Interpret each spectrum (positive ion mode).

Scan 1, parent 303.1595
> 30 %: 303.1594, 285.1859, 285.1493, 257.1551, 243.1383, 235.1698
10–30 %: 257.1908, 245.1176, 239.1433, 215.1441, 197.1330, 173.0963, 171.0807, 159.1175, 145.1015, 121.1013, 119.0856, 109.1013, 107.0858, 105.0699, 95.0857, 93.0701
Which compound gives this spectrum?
Ion formula C18H23O4+; adduct and structure open. May be an in-source fragment. Estimated probability 1.00. It comes off at 8.9 min.
Peak formulas, by exact mass: 303.1594 = precursor; 285.1493 = C18H21O3+ loss of H2O; 245.1176 = C15H17O3+ loss of C3H6O; 243.1383 = C16H19O2+ loss of C2H4O2; 239.1433 = C17H19O+ loss of CH2O2 + H2O; 215.1441 = C15H19O+ loss of C3H4O3; 197.1330 = C15H17+; 173.0963 = C12H13O+; 171.0807 = C12H11O+; 159.1175 = C12H15+; 145.1015 = C11H13+; 121.1013 = C9H13+; 119.0856 = C9H11+; 109.1013 = C8H13+; 107.0858 = C8H11+; 105.0699 = C8H9+; 95.0857 = C7H11+; 93.0701 = C7H9+

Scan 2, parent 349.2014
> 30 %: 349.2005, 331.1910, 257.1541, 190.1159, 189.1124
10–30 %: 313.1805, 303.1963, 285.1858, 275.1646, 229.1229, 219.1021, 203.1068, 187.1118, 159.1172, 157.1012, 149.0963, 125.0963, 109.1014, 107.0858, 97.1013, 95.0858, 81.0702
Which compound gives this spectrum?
Ion formula C20H29O5+; adduct and structure open. Estimated probability 1.00. It comes off at 8.9 min.
Peak formulas, by exact mass: 349.2005 = precursor; 331.1910 = C20H27O4+ loss of H2O; 313.1805 = C20H25O3+ loss of 2 H2O; 303.1963 = C19H27O3+ loss of CH2O2; 285.1858 = C19H25O2+ loss of CH2O2 + H2O; 275.1646 = C17H23O3+ loss of C3H6O2; 257.1541 = C17H21O2+ loss of C3H8O3; 229.1229 = C15H17O2+; 219.1021 = C13H15O3+; 203.1068 = C13H15O2+; 189.1124 = C9H17O4+; 187.1118 = C13H15O+; 159.1172 = C12H15+; 157.1012 = C12H13+; 149.0963 = C10H13O+; 125.0963 = C8H13O+; 109.1014 = C8H13+; 107.0858 = C8H11+; 97.1013 = C7H13+; 95.0858 = C7H11+; 81.0702 = C6H9+

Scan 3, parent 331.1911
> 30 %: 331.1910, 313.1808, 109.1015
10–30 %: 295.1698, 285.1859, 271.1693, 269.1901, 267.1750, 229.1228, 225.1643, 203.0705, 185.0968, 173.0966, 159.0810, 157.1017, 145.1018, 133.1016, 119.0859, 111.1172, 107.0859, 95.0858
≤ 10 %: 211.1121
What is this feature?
Ion formula C20H27O4+; adduct and structure open. Estimated probability 1.00. It comes off at 9.0 min.
Peak formulas, by exact mass: 331.1910 = precursor; 313.1808 = C20H25O3+ loss of H2O; 295.1698 = C20H23O2+ loss of 2 H2O; 285.1859 = C19H25O2+ loss of CH2O2; 271.1693 = C18H23O2+ loss of C2H4O2; 269.1901 = C19H25O+ loss of CH2O3; 267.1750 = C19H23O+ loss of CH2O2 + H2O; 229.1228 = C15H17O2+; 225.1643 = C17H21+; 211.1121 = C15H15O+; 203.0705 = C12H11O3+; 185.0968 = C13H13O+; 173.0966 = C12H13O+; 159.0810 = C11H11O+; 157.1017 = C12H13+; 145.1018 = C11H13+; 133.1016 = C10H13+; 119.0859 = C9H11+; 111.1172 = C8H15+; 109.1015 = C8H13+; 107.0859 = C8H11+; 95.0858 = C7H11+

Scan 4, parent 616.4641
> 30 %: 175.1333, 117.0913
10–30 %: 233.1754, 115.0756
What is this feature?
PPG (10), CC(O)COC(C)COC(C)COC(C)COC(C)COC(C)COC(C)COC(C)COC(C)COC(C)CO or a close isomer (C30H62O11, [M+NH4]+). Estimated probability 0.95. It comes off at 9.0 min.
Peak formulas, by exact mass: 233.1754 = C12H25O4+; 175.1333 = C9H19O3+; 117.0913 = C6H13O2+; 115.0756 = C6H11O2+
Ranked candidates for C30H62O11 [M+NH4]+: PPG (10), CC(O)COC(C)COC(C)COC(C)COC(C)COC(C)COC(C)COC(C)COC(C)COC(C)CO, p=0.48; CC(O)COC(C)COC(C)COC(C)COC(C)COCC(C)OCC(C)OCC(C)OCC(C)OCC(C)O, p=0.10; other, p=0.42

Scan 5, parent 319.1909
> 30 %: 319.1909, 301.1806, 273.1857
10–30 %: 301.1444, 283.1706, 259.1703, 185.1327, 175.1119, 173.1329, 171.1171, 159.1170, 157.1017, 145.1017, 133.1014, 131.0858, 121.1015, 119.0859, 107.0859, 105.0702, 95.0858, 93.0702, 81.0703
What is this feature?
Ion formula C19H27O4+; adduct and structure open. Estimated probability 1.00. It comes off at 9.0 min.
Peak formulas, by exact mass: 319.1909 = precursor; 301.1806 = C19H25O3+ loss of H2O; 283.1706 = C19H23O2+ loss of 2 H2O; 273.1857 = C18H25O2+ loss of CH2O2; 259.1703 = C17H23O2+ loss of C2H4O2; 185.1327 = C14H17+; 175.1119 = C12H15O+; 173.1329 = C13H17+; 171.1171 = C13H15+; 159.1170 = C12H15+; 157.1017 = C12H13+; 145.1017 = C11H13+; 133.1014 = C10H13+; 131.0858 = C10H11+; 121.1015 = C9H13+; 119.0859 = C9H11+; 107.0859 = C8H11+; 105.0702 = C8H9+; 95.0858 = C7H11+; 93.0702 = C7H9+; 81.0703 = C6H9+

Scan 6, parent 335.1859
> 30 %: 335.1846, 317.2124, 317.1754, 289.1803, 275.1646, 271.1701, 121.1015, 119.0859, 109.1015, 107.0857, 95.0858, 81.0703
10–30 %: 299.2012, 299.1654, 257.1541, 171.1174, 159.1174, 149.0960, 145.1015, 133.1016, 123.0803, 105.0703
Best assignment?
Ion formula C19H27O5+; adduct and structure open. Estimated probability 1.00. It comes off at 9.0 min.
Peak formulas, by exact mass: 335.1846 = precursor; 317.1754 = C19H25O4+ loss of H2O; 299.1654 = C19H23O3+ loss of 2 H2O; 289.1803 = C18H25O3+ loss of CH2O2; 275.1646 = C17H23O3+ loss of C2H4O2; 271.1701 = C18H23O2+ loss of CH2O2 + H2O; 257.1541 = C17H21O2+ loss of C2H6O3; 171.1174 = C13H15+; 159.1174 = C12H15+; 149.0960 = C10H13O+; 145.1015 = C11H13+; 133.1016 = C10H13+; 123.0803 = C8H11O+; 121.1015 = C9H13+; 119.0859 = C9H11+; 109.1015 = C8H13+; 107.0857 = C8H11+; 105.0703 = C8H9+; 95.0858 = C7H11+; 81.0703 = C6H9+

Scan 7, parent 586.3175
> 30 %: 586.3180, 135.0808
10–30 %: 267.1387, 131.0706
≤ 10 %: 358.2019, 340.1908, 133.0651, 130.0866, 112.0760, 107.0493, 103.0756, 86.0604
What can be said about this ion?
Likely formula C36H43NO6 ([M+H]+, ion C36H44NO6+). Likely class: Benzene and substituted derivatives. Estimated probability 0.93. It comes off at 9.0 min.
Peak formulas, by exact mass: 586.3180 = precursor; 358.2019 = C21H28NO4+; 340.1908 = C21H26NO3+; 267.1387 = C18H19O2+; 135.0808 = C9H11O+; 133.0651 = C9H9O+; 131.0706 = C6H11O3+; 130.0866 = C6H12NO2+; 112.0760 = C6H10NO+; 107.0493 = C7H7O+; 103.0756 = C5H11O2+; 86.0604 = C4H8NO+
Ranked candidates for C36H43NO6 [M+H]+: CC(C)(c1ccc(O)cc1)c1ccc(OCC(O)CNCC(O)COc2ccc(C(C)(C)c3ccc(O)cc3)cc2)cc1 (in silico), p=0.18; other, p=0.82

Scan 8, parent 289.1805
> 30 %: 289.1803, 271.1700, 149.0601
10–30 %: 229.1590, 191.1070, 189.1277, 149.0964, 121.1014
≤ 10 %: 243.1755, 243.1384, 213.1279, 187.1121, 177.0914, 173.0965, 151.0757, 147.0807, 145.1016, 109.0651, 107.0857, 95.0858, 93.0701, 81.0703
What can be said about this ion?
Ion formula C18H25O3+; adduct and structure open. Estimated probability 1.00. It comes off at 9.0 min.
Peak formulas, by exact mass: 289.1803 = precursor; 271.1700 = C18H23O2+ loss of H2O; 243.1755 = C17H23O+ loss of CH2O2; 243.1384 = C16H19O2+ loss of C2H6O; 229.1590 = C16H21O+ loss of C2H4O2; 213.1279 = C15H17O+ loss of C3H8O2; 191.1070 = C12H15O2+ loss of C6H10O; 189.1277 = C13H17O+; 187.1121 = C13H15O+; 177.0914 = C11H13O2+; 173.0965 = C12H13O+; 151.0757 = C9H11O2+; 149.0964 = C10H13O+; 149.0601 = C9H9O2+; 147.0807 = C10H11O+; 145.1016 = C11H13+; 121.1014 = C9H13+; 109.0651 = C7H9O+; 107.0857 = C8H11+; 95.0858 = C7H11+; 93.0701 = C7H9+; 81.0703 = C6H9+

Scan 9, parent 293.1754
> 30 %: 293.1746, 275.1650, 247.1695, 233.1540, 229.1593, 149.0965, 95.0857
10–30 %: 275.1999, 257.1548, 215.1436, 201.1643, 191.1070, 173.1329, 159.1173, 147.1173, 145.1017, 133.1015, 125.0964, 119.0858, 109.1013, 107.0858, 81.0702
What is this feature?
Ion formula C17H25O4+; adduct and structure open. Estimated probability 1.00. It comes off at 9.0 min.
Peak formulas, by exact mass: 293.1746 = precursor; 275.1650 = C17H23O3+ loss of H2O; 257.1548 = C17H21O2+ loss of 2 H2O; 247.1695 = C16H23O2+ loss of CH2O2; 233.1540 = C15H21O2+ loss of C2H4O2; 229.1593 = C16H21O+ loss of CH2O2 + H2O; 215.1436 = C15H19O+ loss of C2H6O3; 201.1643 = C15H21+ loss of C2H4O4; 191.1070 = C12H15O2+; 173.1329 = C13H17+; 159.1173 = C12H15+; 149.0965 = C10H13O+; 147.1173 = C11H15+; 145.1017 = C11H13+; 133.1015 = C10H13+; 125.0964 = C8H13O+; 119.0858 = C9H11+; 109.1013 = C8H13+; 107.0858 = C8H11+; 95.0857 = C7H11+; 81.0702 = C6H9+

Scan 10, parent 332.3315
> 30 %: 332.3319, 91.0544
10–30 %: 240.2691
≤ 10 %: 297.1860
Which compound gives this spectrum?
Benzyl-dimethyl-tetradecylammonium, CCCCCCCCCCCCCC[N+](C)(C)Cc1ccccc1 or a close isomer (C23H42N, [M]+). Likely class: Benzene and substituted derivatives. Estimated probability 0.92. It comes off at 9.1 min.
Peak formulas, by exact mass: 332.3319 = precursor; 240.2691 = C16H34N+ loss of C7H8; 91.0544 = C7H7+
Ranked candidates for C23H42N [M]+: Benzyl-dimethyl-tetradecylammonium, CCCCCCCCCCCCCC[N+](C)(C)Cc1ccccc1, p=0.92; other, p=0.08

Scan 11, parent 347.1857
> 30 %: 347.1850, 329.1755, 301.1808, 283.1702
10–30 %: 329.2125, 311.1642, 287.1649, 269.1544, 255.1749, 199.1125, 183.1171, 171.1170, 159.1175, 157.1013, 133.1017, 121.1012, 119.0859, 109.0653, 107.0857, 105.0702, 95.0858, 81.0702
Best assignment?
Ion formula C20H27O5+; adduct and structure open. Estimated probability 1.00. It comes off at 9.1 min.
Peak formulas, by exact mass: 347.1850 = precursor; 329.1755 = C20H25O4+ loss of H2O; 311.1642 = C20H23O3+ loss of 2 H2O; 301.1808 = C19H25O3+ loss of CH2O2; 287.1649 = C18H23O3+ loss of C2H4O2; 283.1702 = C19H23O2+ loss of CH2O2 + H2O; 269.1544 = C18H21O2+ loss of C2H6O3; 255.1749 = C18H23O+ loss of C2H4O4; 199.1125 = C14H15O+; 183.1171 = C14H15+; 171.1170 = C13H15+; 159.1175 = C12H15+; 157.1013 = C12H13+; 133.1017 = C10H13+; 121.1012 = C9H13+; 119.0859 = C9H11+; 109.0653 = C7H9O+; 107.0857 = C8H11+; 105.0702 = C8H9+; 95.0858 = C7H11+; 81.0702 = C6H9+

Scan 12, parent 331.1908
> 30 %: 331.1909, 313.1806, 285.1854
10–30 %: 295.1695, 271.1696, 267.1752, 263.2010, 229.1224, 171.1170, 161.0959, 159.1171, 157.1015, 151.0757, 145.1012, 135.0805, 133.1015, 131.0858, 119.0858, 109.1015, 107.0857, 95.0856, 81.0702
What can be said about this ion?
Ion formula C20H27O4+; adduct and structure open. Estimated probability 1.00. It comes off at 9.2 min.
Peak formulas, by exact mass: 331.1909 = precursor; 313.1806 = C20H25O3+ loss of H2O; 295.1695 = C20H23O2+ loss of 2 H2O; 285.1854 = C19H25O2+ loss of CH2O2; 271.1696 = C18H23O2+ loss of C2H4O2; 267.1752 = C19H23O+ loss of CH2O2 + H2O; 229.1224 = C15H17O2+; 171.1170 = C13H15+; 161.0959 = C11H13O+; 159.1171 = C12H15+; 157.1015 = C12H13+; 151.0757 = C9H11O2+; 145.1012 = C11H13+; 135.0805 = C9H11O+; 133.1015 = C10H13+; 131.0858 = C10H11+; 119.0858 = C9H11+; 109.1015 = C8H13+; 107.0857 = C8H11+; 95.0856 = C7H11+; 81.0702 = C6H9+

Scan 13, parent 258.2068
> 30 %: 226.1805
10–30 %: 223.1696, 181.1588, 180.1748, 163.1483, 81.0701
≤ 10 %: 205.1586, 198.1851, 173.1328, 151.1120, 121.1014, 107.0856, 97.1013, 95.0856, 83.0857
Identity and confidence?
Ion formula C14H28NO3+; adduct and structure open. Likely class: Fatty Acyls. Estimated probability 1.00. It comes off at 9.2 min.
Peak formulas, by exact mass: 226.1805 = C13H24NO2+ loss of CH4O; 223.1696 = C14H23O2+ loss of H2O + NH3; 205.1586 = C14H21O+ loss of 2 H2O + NH3; 198.1851 = C12H24NO+ loss of C2H4O2; 181.1588 = C12H21O+ loss of C2H7NO2; 180.1748 = C12H22N+ loss of C2H6O3; 173.1328 = C13H17+ loss of CH11NO3; 163.1483 = C12H19+ loss of C2H9NO3; 121.1014 = C9H13+; 107.0856 = C8H11+; 97.1013 = C7H13+; 95.0856 = C7H11+; 83.0857 = C6H11+; 81.0701 = C6H9+

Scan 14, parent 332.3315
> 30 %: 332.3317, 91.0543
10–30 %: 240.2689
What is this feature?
Benzyl-dimethyl-tetradecylammonium, CCCCCCCCCCCCCC[N+](C)(C)Cc1ccccc1 or a close isomer (C23H42N, [M]+). Likely class: Benzene and substituted derivatives. Estimated probability 0.98. It comes off at 9.2 min.
Peak formulas, by exact mass: 332.3317 = precursor; 240.2689 = C16H34N+ loss of C7H8; 91.0543 = C7H7+
Ranked candidates for C23H42N [M]+: Benzyl-dimethyl-tetradecylammonium, CCCCCCCCCCCCCC[N+](C)(C)Cc1ccccc1, p=0.98; other, p=0.02

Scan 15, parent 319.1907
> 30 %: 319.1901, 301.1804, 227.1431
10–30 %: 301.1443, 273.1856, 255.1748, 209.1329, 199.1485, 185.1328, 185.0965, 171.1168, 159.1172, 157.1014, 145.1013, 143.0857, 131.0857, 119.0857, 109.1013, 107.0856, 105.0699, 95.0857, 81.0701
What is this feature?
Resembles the [M+H-H2O]+ spectrum of 12,15-dihydroxy-7-methyl-8-oxabicyclo[11.3.0]hexadeca-2,10-dien-9-one (CC1CCCC=CC2CC(O)CC2C(O)C=CC(=O)O1, m/z 263.1642); the precursor differs by +C3H4O. (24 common, 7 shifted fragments) Ion formula C19H27O4+. The formula is firmer than the structure. It comes off at 9.3 min.
Peak formulas, by exact mass: 319.1901 = precursor; 301.1804 = C19H25O3+ loss of H2O; 273.1856 = C18H25O2+ loss of CH2O2; 255.1748 = C18H23O+ loss of CH2O2 + H2O; 227.1431 = C16H19O+ loss of C3H8O3; 209.1329 = C16H17+; 199.1485 = C15H19+; 185.1328 = C14H17+; 185.0965 = C13H13O+; 171.1168 = C13H15+; 159.1172 = C12H15+; 157.1014 = C12H13+; 145.1013 = C11H13+; 143.0857 = C11H11+; 131.0857 = C10H11+; 119.0857 = C9H11+; 109.1013 = C8H13+; 107.0856 = C8H11+; 105.0699 = C8H9+; 95.0857 = C7H11+; 81.0701 = C6H9+

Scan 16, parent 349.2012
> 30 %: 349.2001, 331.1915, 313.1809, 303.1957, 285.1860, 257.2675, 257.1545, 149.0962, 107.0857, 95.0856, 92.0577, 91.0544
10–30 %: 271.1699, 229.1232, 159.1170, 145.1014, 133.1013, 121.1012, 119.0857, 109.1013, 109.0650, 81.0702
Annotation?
Ion formula C20H29O5+; adduct and structure open. Estimated probability 0.99. It comes off at 9.3 min.
Peak formulas, by exact mass: 349.2001 = precursor; 331.1915 = C20H27O4+ loss of H2O; 313.1809 = C20H25O3+ loss of 2 H2O; 303.1957 = C19H27O3+ loss of CH2O2; 285.1860 = C19H25O2+ loss of CH2O2 + H2O; 271.1699 = C18H23O2+ loss of C2H6O3; 257.1545 = C17H21O2+ loss of C3H8O3; 229.1232 = C15H17O2+; 159.1170 = C12H15+; 149.0962 = C10H13O+; 145.1014 = C11H13+; 133.1013 = C10H13+; 121.1012 = C9H13+; 119.0857 = C9H11+; 109.1013 = C8H13+; 109.0650 = C7H9O+; 107.0857 = C8H11+; 95.0856 = C7H11+; 91.0544 = C7H7+; 81.0702 = C6H9+

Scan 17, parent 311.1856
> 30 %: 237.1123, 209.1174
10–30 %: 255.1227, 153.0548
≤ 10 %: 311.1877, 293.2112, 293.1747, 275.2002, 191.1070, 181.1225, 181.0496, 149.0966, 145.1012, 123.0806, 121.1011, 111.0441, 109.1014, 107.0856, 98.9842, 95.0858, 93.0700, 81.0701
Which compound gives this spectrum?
Ion formula probably C17H27O5+. Estimated probability 0.89. It comes off at 9.4 min.
Peak formulas, by exact mass: 311.1877 = precursor; 293.1747 = C17H25O4+ loss of H2O; 255.1227 = C13H19O5+ loss of C4H8; 237.1123 = C13H17O4+ loss of C4H10O; 209.1174 = C12H17O3+; 191.1070 = C12H15O2+; 181.1225 = C11H17O2+; 181.0496 = C9H9O4+; 153.0548 = C8H9O3+; 149.0966 = C10H13O+; 145.1012 = C11H13+; 123.0806 = C8H11O+; 121.1011 = C9H13+; 111.0441 = C6H7O2+; 109.1014 = C8H13+; 107.0856 = C8H11+; 95.0858 = C7H11+; 93.0700 = C7H9+; 81.0701 = C6H9+

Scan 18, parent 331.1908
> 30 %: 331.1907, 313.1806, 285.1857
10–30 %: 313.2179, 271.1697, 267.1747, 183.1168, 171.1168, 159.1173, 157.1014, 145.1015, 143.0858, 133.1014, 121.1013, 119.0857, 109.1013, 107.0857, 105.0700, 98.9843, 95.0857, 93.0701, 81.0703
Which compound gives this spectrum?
Ion formula C20H27O4+; adduct and structure open. Estimated probability 1.00. It comes off at 9.4 min.
Peak formulas, by exact mass: 331.1907 = precursor; 313.1806 = C20H25O3+ loss of H2O; 285.1857 = C19H25O2+ loss of CH2O2; 271.1697 = C18H23O2+ loss of C2H4O2; 267.1747 = C19H23O+ loss of CH2O2 + H2O; 183.1168 = C14H15+; 171.1168 = C13H15+; 159.1173 = C12H15+; 157.1014 = C12H13+; 145.1015 = C11H13+; 143.0858 = C11H11+; 133.1014 = C10H13+; 121.1013 = C9H13+; 119.0857 = C9H11+; 109.1013 = C8H13+; 107.0857 = C8H11+; 105.0700 = C8H9+; 95.0857 = C7H11+; 93.0701 = C7H9+; 81.0703 = C6H9+

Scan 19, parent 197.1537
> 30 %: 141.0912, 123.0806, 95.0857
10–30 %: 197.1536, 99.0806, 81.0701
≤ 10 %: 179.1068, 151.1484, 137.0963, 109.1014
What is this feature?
Ion formula C12H21O2+; adduct and structure open. Estimated probability 1.00. It comes off at 9.4 min.
Peak formulas, by exact mass: 197.1536 = precursor; 151.1484 = C11H19+ loss of CH2O2; 141.0912 = C8H13O2+ loss of C4H8; 137.0963 = C9H13O+ loss of C3H8O; 123.0806 = C8H11O+ loss of C4H10O; 109.1014 = C8H13+ loss of C4H8O2; 99.0806 = C6H11O+ loss of C6H10O; 95.0857 = C7H11+; 81.0701 = C6H9+

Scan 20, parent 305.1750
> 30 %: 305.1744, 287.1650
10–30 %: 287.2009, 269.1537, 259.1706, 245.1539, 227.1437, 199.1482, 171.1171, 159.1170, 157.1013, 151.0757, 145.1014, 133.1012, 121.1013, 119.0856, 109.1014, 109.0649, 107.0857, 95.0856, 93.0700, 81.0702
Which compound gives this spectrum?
Ion formula C18H25O4+; adduct and structure open. Estimated probability 1.00. It comes off at 9.4 min.
Peak formulas, by exact mass: 305.1744 = precursor; 287.1650 = C18H23O3+ loss of H2O; 269.1537 = C18H21O2+ loss of 2 H2O; 259.1706 = C17H23O2+ loss of CH2O2; 245.1539 = C16H21O2+ loss of C2H4O2; 227.1437 = C16H19O+ loss of C2H6O3; 199.1482 = C15H19+; 171.1171 = C13H15+; 159.1170 = C12H15+; 157.1013 = C12H13+; 151.0757 = C9H11O2+; 145.1014 = C11H13+; 133.1012 = C10H13+; 121.1013 = C9H13+; 119.0856 = C9H11+; 109.1014 = C8H13+; 109.0649 = C7H9O+; 107.0857 = C8H11+; 95.0856 = C7H11+; 93.0700 = C7H9+; 81.0702 = C6H9+

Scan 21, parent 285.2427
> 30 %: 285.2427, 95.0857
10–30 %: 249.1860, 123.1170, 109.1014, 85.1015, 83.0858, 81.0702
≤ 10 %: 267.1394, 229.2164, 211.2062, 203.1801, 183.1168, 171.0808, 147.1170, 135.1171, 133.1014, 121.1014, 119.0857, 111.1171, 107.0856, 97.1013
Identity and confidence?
Ion formula C17H33O3+; adduct and structure open. Estimated probability 1.00. It comes off at 9.5 min.
Peak formulas, by exact mass: 285.2427 = precursor; 229.2164 = C14H29O2+ loss of C3H4O; 211.2062 = C14H27O+ loss of C3H6O2; 203.1801 = C15H23+ loss of C2H10O3; 147.1170 = C11H15+; 135.1171 = C10H15+; 133.1014 = C10H13+; 123.1170 = C9H15+; 121.1014 = C9H13+; 119.0857 = C9H11+; 111.1171 = C8H15+; 109.1014 = C8H13+; 107.0856 = C8H11+; 97.1013 = C7H13+; 95.0857 = C7H11+; 85.1015 = C6H13+; 83.0858 = C6H11+; 81.0702 = C6H9+

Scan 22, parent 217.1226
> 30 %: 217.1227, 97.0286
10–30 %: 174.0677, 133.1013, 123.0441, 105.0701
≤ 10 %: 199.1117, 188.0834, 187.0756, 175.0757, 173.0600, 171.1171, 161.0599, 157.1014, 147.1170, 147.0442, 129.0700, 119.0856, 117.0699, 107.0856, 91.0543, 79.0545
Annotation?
Ion formula C14H17O2+; adduct and structure open. Estimated probability 1.00. It comes off at 9.6 min.
Peak formulas, by exact mass: 217.1227 = precursor; 199.1117 = C14H15O+ loss of H2O; 188.0834 = C12H12O2+•; 187.0756 = C12H11O2+ loss of C2H6; 175.0757 = C11H11O2+ loss of C3H6; 174.0677 = C11H10O2+•; 173.0600 = C11H9O2+ loss of C3H8; 171.1171 = C13H15+ loss of CH2O2; 161.0599 = C10H9O2+ loss of C4H8; 157.1014 = C12H13+ loss of C2H4O2; 147.1170 = C11H15+ loss of C3H2O2; 147.0442 = C9H7O2+ loss of C5H10; 133.1013 = C10H13+ loss of C4H4O2; 129.0700 = C10H9+ loss of C4H8O2; 123.0441 = C7H7O2+ loss of C7H10; 119.0856 = C9H11+ loss of C5H6O2; 117.0699 = C9H9+; 107.0856 = C8H11+; 105.0701 = C8H9+; 97.0286 = C5H5O2+; 91.0543 = C7H7+; 79.0545 = C6H7+

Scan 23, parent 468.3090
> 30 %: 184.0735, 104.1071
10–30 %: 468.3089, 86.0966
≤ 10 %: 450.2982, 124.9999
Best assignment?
[M+H]+ of LPC 14:0, C22H46NO7P (rule-based lipid annotation). It comes off at 9.7 min.
Peak formulas, by exact mass: 468.3089 = precursor; 450.2982 = C22H45NO6P+ loss of H2O; 184.0735 = C5H15NO4P+; 124.9999 = C2H6O4P+; 104.1071 = C5H14NO+; 86.0966 = C5H12N+

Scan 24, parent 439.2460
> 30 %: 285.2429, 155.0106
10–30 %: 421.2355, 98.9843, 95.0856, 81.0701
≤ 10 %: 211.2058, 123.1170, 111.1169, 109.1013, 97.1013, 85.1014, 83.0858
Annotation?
Ion formula C20H40O8P+; adduct and structure open. Likely class: Glycerophospholipids. Estimated probability 0.97. It comes off at 9.7 min.
Peak formulas, by exact mass: 421.2355 = C20H38O7P+ loss of H2O; 285.2429 = C17H33O3+; 211.2058 = C14H27O+; 155.0106 = C3H8O5P+; 123.1170 = C9H15+; 111.1169 = C8H15+; 109.1013 = C8H13+; 98.9843 = H4O4P+; 97.1013 = C7H13+; 95.0856 = C7H11+; 85.1014 = C6H13+; 83.0858 = C6H11+; 81.0701 = C6H9+

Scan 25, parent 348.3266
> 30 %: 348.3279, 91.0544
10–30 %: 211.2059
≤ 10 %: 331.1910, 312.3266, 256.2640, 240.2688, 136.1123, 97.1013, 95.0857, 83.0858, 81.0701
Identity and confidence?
Ion formula C23H42NO+; adduct and structure open. Likely class: Benzene and substituted derivatives. Estimated probability 1.00. It comes off at 9.7 min.
Peak formulas, by exact mass: 348.3279 = precursor; 256.2640 = C16H34NO+ loss of C7H8; 240.2688 = C16H34N+; 211.2059 = C14H27O+; 136.1123 = C9H14N+; 97.1013 = C7H13+; 95.0857 = C7H11+; 91.0544 = C7H7+; 83.0858 = C6H11+; 81.0701 = C6H9+
Ranked candidates for C23H42NO [M]+: CCCCCCCCCCCCCC(O)[N+](C)(C)Cc1ccccc1 (in silico), p=0.05; benzyl-(1-hydroxytetradecan-2-yl)-dimethylazanium, CCCCCCCCCCCCC(CO)[N+](C)(C)Cc1ccccc1, p=0.03; CCCCCCCCCCC(O)CCC[N+](C)(C)Cc1ccccc1 (in silico), p=0.03; CCCCCCCCCCCCC(O)C[N+](C)(C)Cc1ccccc1 (in silico), p=0.03; other, p=0.86

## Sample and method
Source given for the study: environmental samples
Instrument: Q Exactive
Preparation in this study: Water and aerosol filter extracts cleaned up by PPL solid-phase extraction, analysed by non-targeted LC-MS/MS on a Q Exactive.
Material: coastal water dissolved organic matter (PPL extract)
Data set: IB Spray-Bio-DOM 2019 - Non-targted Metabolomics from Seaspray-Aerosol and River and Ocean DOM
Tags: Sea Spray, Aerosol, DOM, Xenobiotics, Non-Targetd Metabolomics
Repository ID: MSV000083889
